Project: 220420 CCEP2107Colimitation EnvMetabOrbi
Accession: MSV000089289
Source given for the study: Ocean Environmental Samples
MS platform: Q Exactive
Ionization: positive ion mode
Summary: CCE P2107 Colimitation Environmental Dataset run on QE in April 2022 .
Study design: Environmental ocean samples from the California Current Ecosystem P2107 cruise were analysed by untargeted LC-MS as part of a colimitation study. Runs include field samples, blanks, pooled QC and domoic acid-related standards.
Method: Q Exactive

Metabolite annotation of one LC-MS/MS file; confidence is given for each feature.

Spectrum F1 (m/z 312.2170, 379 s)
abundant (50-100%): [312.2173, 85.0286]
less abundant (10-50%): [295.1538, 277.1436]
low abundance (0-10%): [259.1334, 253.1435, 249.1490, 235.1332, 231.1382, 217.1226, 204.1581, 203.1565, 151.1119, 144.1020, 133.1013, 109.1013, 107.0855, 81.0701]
Fragments are those of a acylcarnitine. Mass fits CAR 10:2, C17H29NO4, as [M+H]+.

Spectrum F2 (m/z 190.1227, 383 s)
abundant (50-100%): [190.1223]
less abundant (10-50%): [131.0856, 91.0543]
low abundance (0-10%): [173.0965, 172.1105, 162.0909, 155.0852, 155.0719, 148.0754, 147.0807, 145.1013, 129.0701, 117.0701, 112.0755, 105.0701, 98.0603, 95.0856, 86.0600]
Ion C12H16NO+, likely [M+H]+ of C12H15NO; structure open. Estimated probability 0.95.

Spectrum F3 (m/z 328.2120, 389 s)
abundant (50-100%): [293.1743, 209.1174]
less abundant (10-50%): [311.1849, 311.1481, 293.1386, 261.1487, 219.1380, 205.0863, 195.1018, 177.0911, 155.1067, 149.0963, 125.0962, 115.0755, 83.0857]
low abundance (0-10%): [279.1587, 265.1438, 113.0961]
The ion is C17H30NO5+. Estimated probability 0.98.

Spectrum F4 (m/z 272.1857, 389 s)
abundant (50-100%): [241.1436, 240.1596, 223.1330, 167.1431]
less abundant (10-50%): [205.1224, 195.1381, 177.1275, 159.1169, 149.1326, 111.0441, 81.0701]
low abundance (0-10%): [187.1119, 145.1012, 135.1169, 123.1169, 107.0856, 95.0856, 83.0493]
The ion is C14H26NO4+. Estimated probability 1.00.

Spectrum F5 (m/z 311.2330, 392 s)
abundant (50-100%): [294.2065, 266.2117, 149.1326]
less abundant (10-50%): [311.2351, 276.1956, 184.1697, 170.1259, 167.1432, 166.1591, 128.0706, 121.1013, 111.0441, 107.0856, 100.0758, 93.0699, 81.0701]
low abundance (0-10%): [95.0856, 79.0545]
Tentative composition C17H31N2O3+. Estimated probability 0.84.

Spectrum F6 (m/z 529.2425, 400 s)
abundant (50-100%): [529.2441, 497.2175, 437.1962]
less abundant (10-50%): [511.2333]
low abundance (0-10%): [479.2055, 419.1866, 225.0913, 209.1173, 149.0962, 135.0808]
Ion C29H37O9+, likely [M+H]+ of C29H36O9; structure open. Estimated probability 0.99.

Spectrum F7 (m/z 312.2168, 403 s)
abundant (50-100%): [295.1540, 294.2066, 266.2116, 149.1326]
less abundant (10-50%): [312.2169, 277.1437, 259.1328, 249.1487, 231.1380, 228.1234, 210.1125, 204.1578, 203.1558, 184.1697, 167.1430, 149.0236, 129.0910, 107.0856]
The ion is C17H30NO4+. Estimated probability 1.00.

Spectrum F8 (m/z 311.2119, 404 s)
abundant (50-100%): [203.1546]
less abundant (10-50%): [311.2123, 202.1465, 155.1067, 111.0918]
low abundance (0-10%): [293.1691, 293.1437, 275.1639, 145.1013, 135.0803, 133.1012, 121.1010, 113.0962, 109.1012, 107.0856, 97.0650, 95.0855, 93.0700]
The ion is C20H27N2O+. Estimated probability 0.94.

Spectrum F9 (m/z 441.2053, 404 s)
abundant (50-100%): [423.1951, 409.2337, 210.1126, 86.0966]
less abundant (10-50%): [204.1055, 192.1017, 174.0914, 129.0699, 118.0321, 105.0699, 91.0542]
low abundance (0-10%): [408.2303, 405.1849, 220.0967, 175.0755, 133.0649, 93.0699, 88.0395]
The ion is C21H33N2O6S+. Estimated probability 0.98.

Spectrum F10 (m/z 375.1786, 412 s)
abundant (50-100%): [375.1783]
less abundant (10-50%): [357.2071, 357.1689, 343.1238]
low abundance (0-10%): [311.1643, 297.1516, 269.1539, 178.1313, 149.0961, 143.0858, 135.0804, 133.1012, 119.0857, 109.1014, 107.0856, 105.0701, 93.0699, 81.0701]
The ion is C21H27O6+. Estimated probability 1.00.

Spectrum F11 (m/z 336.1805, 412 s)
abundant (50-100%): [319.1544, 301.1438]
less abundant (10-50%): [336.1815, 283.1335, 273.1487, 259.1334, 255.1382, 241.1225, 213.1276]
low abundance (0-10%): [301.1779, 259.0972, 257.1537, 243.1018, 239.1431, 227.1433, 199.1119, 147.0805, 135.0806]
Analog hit: Psilostachyin B | C=C1C(=O)OC2C1CCC(C)=C1CCC(=O)OC12C | [M+NH4]+ | delta +56.0262 | +C3H4O. That gives C18H22O5 ([M+NH4]+). The scaffold is a hypothesis.

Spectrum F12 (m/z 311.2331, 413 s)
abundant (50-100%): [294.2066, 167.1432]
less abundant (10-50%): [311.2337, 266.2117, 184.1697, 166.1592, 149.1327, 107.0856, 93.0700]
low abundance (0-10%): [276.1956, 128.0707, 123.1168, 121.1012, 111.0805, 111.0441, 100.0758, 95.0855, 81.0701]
Tentative composition C17H31N2O3+. Estimated probability 0.82.

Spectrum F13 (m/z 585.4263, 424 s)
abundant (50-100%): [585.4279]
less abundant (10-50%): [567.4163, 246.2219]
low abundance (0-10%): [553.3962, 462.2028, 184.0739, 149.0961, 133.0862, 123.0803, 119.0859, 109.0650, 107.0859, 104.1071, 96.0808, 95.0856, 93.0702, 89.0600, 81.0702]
The ion is C35H57N2O5+. Estimated probability 0.99.

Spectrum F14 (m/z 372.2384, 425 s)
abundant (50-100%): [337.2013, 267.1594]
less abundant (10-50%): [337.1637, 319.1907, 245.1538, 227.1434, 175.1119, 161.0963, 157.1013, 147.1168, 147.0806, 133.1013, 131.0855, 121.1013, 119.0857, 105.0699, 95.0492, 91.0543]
Ion C19H34NO6+, likely [M+NH4]+ of C19H30O6; structure open. Estimated probability 0.98.

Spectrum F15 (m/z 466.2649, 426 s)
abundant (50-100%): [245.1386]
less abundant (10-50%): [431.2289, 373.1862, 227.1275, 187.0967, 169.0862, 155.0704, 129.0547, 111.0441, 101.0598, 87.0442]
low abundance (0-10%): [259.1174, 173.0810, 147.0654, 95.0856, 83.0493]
Ion C21H40NO10+, likely [M+NH4]+ of C21H36O10; structure open. Estimated probability 0.94.

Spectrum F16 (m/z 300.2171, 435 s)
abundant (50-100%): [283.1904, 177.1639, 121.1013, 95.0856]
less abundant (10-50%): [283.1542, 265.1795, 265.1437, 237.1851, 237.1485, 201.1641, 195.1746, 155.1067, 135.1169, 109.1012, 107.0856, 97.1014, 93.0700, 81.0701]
The ion is C16H30NO4+. Estimated probability 1.00.

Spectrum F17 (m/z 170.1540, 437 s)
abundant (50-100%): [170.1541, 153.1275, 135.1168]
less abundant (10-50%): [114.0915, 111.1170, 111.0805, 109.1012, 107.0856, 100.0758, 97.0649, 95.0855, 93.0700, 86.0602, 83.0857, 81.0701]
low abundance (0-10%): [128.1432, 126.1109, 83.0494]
The ion is C10H20NO+. Estimated probability 1.00.

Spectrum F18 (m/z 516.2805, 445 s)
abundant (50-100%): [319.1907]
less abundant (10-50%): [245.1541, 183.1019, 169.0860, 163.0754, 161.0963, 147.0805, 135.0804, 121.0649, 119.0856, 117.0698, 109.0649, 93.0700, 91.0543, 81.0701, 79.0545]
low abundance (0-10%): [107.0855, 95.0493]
Ion C25H42NO10+, likely [M+NH4]+ of C25H38O10; structure open. Estimated probability 0.91.

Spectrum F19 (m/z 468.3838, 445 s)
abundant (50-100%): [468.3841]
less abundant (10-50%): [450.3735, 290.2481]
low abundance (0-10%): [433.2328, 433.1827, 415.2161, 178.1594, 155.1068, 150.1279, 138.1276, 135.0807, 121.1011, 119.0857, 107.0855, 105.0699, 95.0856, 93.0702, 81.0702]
Tentative composition C31H50NO2+. Estimated probability 0.75.

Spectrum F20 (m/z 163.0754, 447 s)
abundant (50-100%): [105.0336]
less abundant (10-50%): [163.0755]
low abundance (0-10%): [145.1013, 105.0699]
The ion is C10H11O2+. Estimated probability 1.00.

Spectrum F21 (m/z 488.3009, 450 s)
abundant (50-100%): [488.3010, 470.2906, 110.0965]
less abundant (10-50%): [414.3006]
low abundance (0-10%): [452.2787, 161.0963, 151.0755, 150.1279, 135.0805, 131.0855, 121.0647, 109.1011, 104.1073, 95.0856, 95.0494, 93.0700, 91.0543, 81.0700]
The ion is C28H42NO6+. Estimated probability 0.98.

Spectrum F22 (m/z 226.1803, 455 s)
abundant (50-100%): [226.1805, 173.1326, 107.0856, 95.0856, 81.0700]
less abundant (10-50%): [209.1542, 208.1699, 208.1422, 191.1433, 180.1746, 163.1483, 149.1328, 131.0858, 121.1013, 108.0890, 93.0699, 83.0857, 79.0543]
The ion is C13H24NO2+. Estimated probability 1.00.

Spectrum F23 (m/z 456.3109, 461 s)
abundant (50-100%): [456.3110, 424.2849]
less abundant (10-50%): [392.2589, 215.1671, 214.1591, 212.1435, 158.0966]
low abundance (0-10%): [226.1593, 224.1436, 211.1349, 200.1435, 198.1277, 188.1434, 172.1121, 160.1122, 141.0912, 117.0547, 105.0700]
The ion is C28H42NO4+. Estimated probability 0.97.

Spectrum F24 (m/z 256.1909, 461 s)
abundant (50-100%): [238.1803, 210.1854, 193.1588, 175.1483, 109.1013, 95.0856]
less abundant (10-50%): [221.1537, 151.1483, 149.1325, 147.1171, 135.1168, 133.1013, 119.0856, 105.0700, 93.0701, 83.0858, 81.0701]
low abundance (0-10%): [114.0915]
The ion is C14H26NO3+. Estimated probability 1.00.

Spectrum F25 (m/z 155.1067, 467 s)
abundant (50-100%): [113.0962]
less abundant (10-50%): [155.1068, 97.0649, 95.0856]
The ion is C9H15O2+. Estimated probability 1.00.

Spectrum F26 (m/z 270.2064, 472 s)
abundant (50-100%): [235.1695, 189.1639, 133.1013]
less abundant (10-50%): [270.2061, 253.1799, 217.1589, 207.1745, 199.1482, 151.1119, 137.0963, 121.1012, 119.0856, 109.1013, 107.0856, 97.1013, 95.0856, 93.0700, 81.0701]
Ion C15H28NO3+, likely [M+NH4]+ of C15H24O3; structure open. Estimated probability 0.98.

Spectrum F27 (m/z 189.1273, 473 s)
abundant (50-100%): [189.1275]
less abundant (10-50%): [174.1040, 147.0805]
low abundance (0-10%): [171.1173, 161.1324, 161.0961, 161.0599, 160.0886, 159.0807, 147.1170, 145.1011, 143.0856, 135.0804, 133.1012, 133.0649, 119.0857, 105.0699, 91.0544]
The ion is C13H17O+. Estimated probability 1.00.

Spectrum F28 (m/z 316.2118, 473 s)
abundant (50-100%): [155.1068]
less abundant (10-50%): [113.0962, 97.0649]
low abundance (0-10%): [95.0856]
Ion C16H30NO5+, likely [M+NH4]+ of C16H26O5; structure open. Estimated probability 0.96.

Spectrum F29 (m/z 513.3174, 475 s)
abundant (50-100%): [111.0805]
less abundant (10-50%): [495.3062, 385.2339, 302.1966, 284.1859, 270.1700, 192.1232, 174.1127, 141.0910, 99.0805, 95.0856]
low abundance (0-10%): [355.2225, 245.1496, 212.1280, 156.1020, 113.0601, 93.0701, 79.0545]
Ion C26H45N2O8+, likely [M+H]+ of C26H44N2O8; structure open. Estimated probability 0.86.
